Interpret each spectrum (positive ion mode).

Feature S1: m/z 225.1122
113.060(999) C6H9O2+
165.091(441) C10H13O2+
137.096(224) C9H13O+
123.081(219) C8H11O+
179.107(188) C11H15O2+
183.102(184) C10H15O3+
167.071(162) C9H11O3+
207.102(155) C12H15O3+
109.065(153) C7H9O+
97.065(145) C6H9O+
147.081(127) C10H11O+
225.112(118) C12H17O4+ precursor
111.045(116) C6H7O2+
119.086(98) C9H11+
95.086(94) C7H11+
161.096(91) C11H13O+
121.101(81) C9H13+
161.133(80)
Annotation: Ion formula C12H17O4+; adduct and structure open. Confidence 0.99. Observed at 9.9 min.

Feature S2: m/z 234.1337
217.108(999) C10H17O5+
173.081(719) C8H13O4+
155.071(377) C8H11O3+
111.045(282) C6H7O2+
199.097(97) C10H15O4+
89.060(83) C4H9O2+
218.111(80)
129.055(70) C6H9O3+
174.085(36)
101.060(34)
Annotation: Ion formula C10H20NO5+; adduct and structure open. Confidence 1.00. Observed at 10.0 min.

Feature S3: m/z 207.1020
149.096(999) C10H13O+
207.101(683) C12H15O3+ precursor
73.066(650) C4H9O+
59.050(611) C3H7O+
165.091(443) C10H13O2+
189.091(439) C12H13O2+
192.039(418)
101.060(359) C5H9O2+
165.128(352)
161.096(321) C11H13O+
111.045(311) C6H7O2+
133.102(309) C10H13+
113.060(291) C6H9O2+
161.133(271)
111.081(233) C7H11O+
119.086(218) C9H11+
189.127(203)
147.081(182) C10H11O+
Annotation: Ion formula C12H15O3+; adduct and structure open. Confidence 0.99. Observed at 10.2 min.

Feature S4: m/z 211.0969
151.112(999)
147.117(430)
193.123(247)
119.086(180) C9H11+
175.112(128)
123.081(119) C8H11O+
169.086(103) C9H13O3+
165.128(95)
123.117(91) C9H15+
107.086(89) C8H11+
152.115(82)
109.102(72) C8H13+
151.076(57) C9H11O2+
109.065(54) C7H9O+
115.076(48) C6H11O2+
113.060(46) C6H9O2+
72.045(44)
133.102(43) C10H13+
Annotation: Ion formula C11H15O4+; adduct and structure open. Confidence 0.99. Observed at 9.9 min.

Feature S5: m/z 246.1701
147.117(999) C11H15+
101.060(769) C5H9O2+
151.112(695) C10H15O+
193.123(530) C12H17O2+
211.133(512) C12H19O3+
113.060(356) C6H9O2+
123.081(351) C8H11O+
109.065(283) C7H9O+
111.081(228) C7H11O+
97.066(220) C6H9O+
121.102(208) C9H13+
119.086(191) C9H11+
115.076(183) C6H11O2+
169.087(179) C9H13O3+
107.086(156) C8H11+
169.123(155) C10H17O2+
175.112(154) C12H15O+
95.086(142) C7H11+
Annotation: Ion formula C12H24NO4+; adduct and structure open. Confidence 1.00. Observed at 10.2 min.

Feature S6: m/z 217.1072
173.081(999) C8H13O4+
155.071(988) C8H11O3+
111.045(771) C6H7O2+
217.107(549) C10H17O5+ precursor
89.060(165) C4H9O2+
101.060(131) C5H9O2+
199.097(117) C10H15O4+
129.055(112) C6H9O3+
83.050(93) C5H7O+
174.085(63)
156.074(53)
85.065(39)
112.048(39)
83.086(33)
55.055(32)
Annotation: Ion formula C10H17O5+; adduct and structure open. Confidence 0.99. Observed at 9.9 min.

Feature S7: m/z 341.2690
99.008(999) C4H3O3+
117.019(503) C4H5O4+
209.079(192)
57.071(144) C4H9+
71.086(140) C5H11+
97.065(131) C6H9O+
123.081(128) C8H11O+
183.063(120)
323.020(116)
109.065(93) C7H9O+
115.076(90) C6H11O2+
139.076(66) C8H11O2+
101.060(65) C5H9O2+
295.037(65)
95.086(63) C7H11+
113.060(62) C6H9O2+
111.081(60) C7H11O+
137.097(59) C9H13O+
Annotation: Ion C20H37O4+, likely [M+H]+ of C20H36O4; structure open. Class: Fatty Acyls. Confidence 0.97. Observed at 9.6 min.

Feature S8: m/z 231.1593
179.107(999) C11H15O2+
115.076(887) C6H11O2+
113.060(627) C6H9O2+
111.045(537) C6H7O2+
109.102(443) C8H13+
97.065(398) C6H9O+
121.102(381) C9H13+
111.081(377) C7H11O+
169.123(359) C10H17O2+
137.096(311) C9H13O+
153.091(303) C9H13O2+
213.112(301)
171.066(299)
123.081(295) C8H11O+
151.112(282) C10H15O+
101.060(277) C5H9O2+
215.128(265) C11H19O4+
197.118(265) C11H17O3+
Annotation: Ion C12H23O4+, likely [M+H]+ of C12H22O4; structure open. Confidence 1.00. Observed at 9.6 min.
Chance of each structure for C12H22O4 [M+H]+: Dodecanedioic acid, O=C(O)CCCCCCCCCCC(=O)O 0.16; 10-ethoxy-10-oxodecanoic acid, CCOC(=O)CCCCCCCCC(=O)O 0.04; [(E,6S)-6,7-dihydroxy-3,7-dimethyloct-2-enyl] acetate, CC(=O)OCC=C(C)CCC(O)C(C)(C)O 0.04; 2,3-dihydroxydodecane-4,7-dione, CCCCCC(=O)CCC(=O)C(O)C(C)O 0.03; other 0.73

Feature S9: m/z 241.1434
123.081(999) C8H11O+
113.060(927) C6H9O2+
74.097(846)
235.060(818)
165.091(752) C10H13O2+
121.102(719) C9H13+
111.045(551) C6H7O2+
181.086(376) C10H13O3+
183.102(375) C10H15O3+
97.065(366) C6H9O+
107.086(351) C8H11+
95.086(315) C7H11+
137.096(298) C9H13O+
205.123(284) C13H17O2+
167.071(281) C9H11O3+
139.076(272) C8H11O2+
177.091(262) C11H13O2+
153.091(256) C9H13O2+
Annotation: Ion C13H21O4+, likely [M+H]+ of C13H20O4; structure open. Confidence 0.92. Observed at 10.0 min.

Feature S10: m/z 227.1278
123.081(999) C8H11O+
121.102(942) C9H13+
167.107(842) C10H15O2+
205.067(805)
109.065(662) C7H9O+
129.067(481)
163.112(478) C11H15O+
149.096(396) C10H13O+
113.060(392) C6H9O2+
169.086(355) C9H13O3+
209.118(320) C12H17O3+
191.107(273) C12H15O2+
151.076(260) C9H11O2+
97.065(254) C6H9O+
107.086(253) C8H11+
111.045(237) C6H7O2+
171.104(229)
203.094(227)
Annotation: Ion C12H19O4+, likely [M+H]+ of C12H18O4; structure open. Confidence 0.92. Observed at 10.0 min.

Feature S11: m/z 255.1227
111.045(999) C6H7O2+
167.107(353) C10H15O2+
179.107(190) C11H15O2+
139.112(133) C9H15O+
109.065(115) C7H9O+
121.102(114) C9H13+
137.096(110) C9H13O+
123.081(93) C8H11O+
101.060(93) C5H9O2+
123.117(81) C9H15+
149.097(73) C10H13O+
97.065(64) C6H9O+
191.107(60) C12H15O2+
173.097(57) C12H13O+
112.048(52)
139.076(48) C8H11O2+
219.103(42) C13H15O3+
219.035(42)
Annotation: Ion formula C13H19O5+; adduct and structure open. Confidence 0.99. Observed at 10.0 min.

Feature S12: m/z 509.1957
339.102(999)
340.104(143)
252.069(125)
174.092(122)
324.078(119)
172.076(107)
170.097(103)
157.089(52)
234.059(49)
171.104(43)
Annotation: No annotation. Observed at 10.3 min.

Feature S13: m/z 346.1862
185.081(999) C9H13O4+
123.081(795) C8H11O+
97.065(580) C6H9O+
113.060(437) C6H9O2+
111.081(383) C7H11O+
115.076(377) C6H11O2+
169.086(335) C9H13O3+
167.107(295) C10H15O2+
171.104(276)
109.065(269) C7H9O+
99.045(260) C5H7O2+
121.102(253) C9H13+
101.060(252) C5H9O2+
125.060(250) C7H9O2+
111.044(222) C6H7O2+
153.091(220) C9H13O2+
141.091(200) C8H13O2+
139.076(199) C8H11O2+
Annotation: Ion C16H28NO7+, likely [M+NH4]+ of C16H24O7; structure open. Confidence 0.92. Observed at 10.2 min.

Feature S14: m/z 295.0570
88.022(999) C3H6NS+
174.055(205) C10H8NO2+
123.081(119) C8H11O+
278.074(80)
277.142(79)
97.065(60) C6H9O+
157.050(59)
237.111(49)
109.065(45) C7H9O+
99.045(44) C5H7O2+
59.050(41) C3H7O+
146.060(40) C9H8NO+
260.063(40)
101.060(38)
219.100(38)
121.102(36)
95.086(33)
111.081(32)
Annotation: Ion C13H15N2O2S2+, likely [M+H]+ of C13H14N2O2S2; structure open. Confidence 0.91. Observed at 9.9 min.

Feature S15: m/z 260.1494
167.071(999) C9H11O3+
185.081(609) C9H13O4+
97.065(504) C6H9O+
123.081(356) C8H11O+
169.086(326) C9H13O3+
113.060(282) C6H9O2+
225.113(266) C12H17O4+
95.086(263) C7H11+
137.096(213) C9H13O+
115.076(189) C6H11O2+
207.102(159) C12H15O3+
109.065(156) C7H9O+
165.091(149) C10H13O2+
243.123(144) C12H19O5+
147.117(135) C11H15+
111.045(130) C6H7O2+
109.102(115) C8H13+
179.107(114) C11H15O2+
Annotation: Ion formula C12H22NO5+; adduct and structure open. Confidence 1.00. Observed at 10.2 min.

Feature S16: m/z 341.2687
99.008(999) C4H3O3+
324.088(569)
117.019(438) C4H5O4+
123.081(219) C8H11O+
217.074(173)
57.071(149) C4H9+
97.065(149) C6H9O+
71.086(148) C5H11+
109.065(131) C7H9O+
220.991(121)
130.159(116)
186.092(115)
75.076(113)
111.081(111) C7H11O+
323.020(110)
137.060(96) C8H9O2+
169.087(95) C9H13O3+
115.076(94) C6H11O2+
Annotation: Ion C20H37O4+, likely [M+H]+ of C20H36O4; structure open. Class: Fatty Acyls. Confidence 0.96. Observed at 10.1 min.

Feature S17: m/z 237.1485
179.107(999) C11H15O2+
111.045(465) C6H7O2+
137.096(443) C9H13O+
205.066(358)
123.081(273) C8H11O+
177.091(235) C11H13O2+
161.012(235)
194.037(227)
109.065(213) C7H9O+
191.107(213) C12H15O2+
219.112(192)
166.042(190)
69.046(187)
190.042(186)
174.092(180)
177.128(174) C12H17O+
149.016(174)
159.117(168) C12H15+
Annotation: Ion formula C14H21O3+; adduct and structure open. Confidence 0.97. Observed at 10.1 min.

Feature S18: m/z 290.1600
97.066(999) C6H9O+
169.086(935) C9H13O3+
123.081(898) C8H11O+
101.060(651) C5H9O2+
113.060(595) C6H9O2+
95.086(570) C7H11+
111.081(512) C7H11O+
109.065(489) C7H9O+
137.096(385) C9H13O+
121.102(376) C9H13+
115.076(340) C6H11O2+
153.091(316) C9H13O2+
99.045(295) C5H7O2+
127.076(288) C7H11O2+
255.123(285) C13H19O5+
272.034(276)
195.102(264) C11H15O3+
109.102(258) C8H13+
Annotation: Ion C13H24NO6+, likely [M+NH4]+ of C13H20O6; structure open. Confidence 0.96. Observed at 10.3 min.

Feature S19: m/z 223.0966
149.024(999) C8H5O3+
177.055(294) C10H9O3+
111.045(229) C6H7O2+
123.081(200) C8H11O+
223.095(139) C12H15O4+ precursor
73.066(115) C4H9O+
97.066(102) C6H9O+
165.091(99) C10H13O2+
205.050(98)
149.096(96) C10H13O+
163.112(93)
159.117(83)
177.128(81)
205.123(79)
121.102(73) C9H13+
177.091(71) C11H13O2+
135.081(69) C9H11O+
59.050(64) C3H7O+
Annotation: Ion C12H15O4+, likely [M+H]+ of C12H14O4; structure open. Confidence 1.00. Observed at 9.7 min.
Chance of each structure for C12H14O4 [M+H]+: Diethyl phthalate, CCOC(=O)c1ccccc1C(=O)OCC 0.30; Monobutyl phthalate, CCCCOC(=O)c1ccccc1C(=O)O 0.06; other 0.64

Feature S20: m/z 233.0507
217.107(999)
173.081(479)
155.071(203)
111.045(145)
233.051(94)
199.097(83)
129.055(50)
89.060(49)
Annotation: Unknown. Observed at 10.0 min.

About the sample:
Source given for the study: environmental samples
Material: fracking fluid
Method: amino acid targeted analysis
Project: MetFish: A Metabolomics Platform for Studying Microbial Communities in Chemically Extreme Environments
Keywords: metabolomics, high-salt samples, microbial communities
